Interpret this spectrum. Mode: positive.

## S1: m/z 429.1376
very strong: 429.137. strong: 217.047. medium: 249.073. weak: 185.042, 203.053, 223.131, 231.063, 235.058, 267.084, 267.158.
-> Fragment formulas: 249.073 C11H14NaO5+, 217.047 C10H10NaO4+, 203.053 C6H12NaO6+. C17H26NaO11+; most likely C17H26O11 as [M+Na]+. No structure assigned. Observed at 230 s.
Chance of each structure for C17H26O11 [M+Na]+: Ipolamiide, COC(=O)C1=COC(OC2OC(CO)C(O)C(O)C2O)C2C(C)(O)CCC12O, p=0.10; Shanzhiside methyl ester, COC(=O)C1=COC(OC2OC(CO)C(O)C(O)C2O)C2C1C(O)CC2(C)O, p=0.04; something else, p=0.86

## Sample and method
Sample origin: Stachytarpheta cayennensis
Acquired on: Q Exactive
Preparation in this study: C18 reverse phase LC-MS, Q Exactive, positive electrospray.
Sample: method: C18 reverse phase, positive mode, Q Exactive; latitude and longitude as deposited: 21.62 N, 158.01 W; material: plant; extract: methanol-water (4:1)
Study: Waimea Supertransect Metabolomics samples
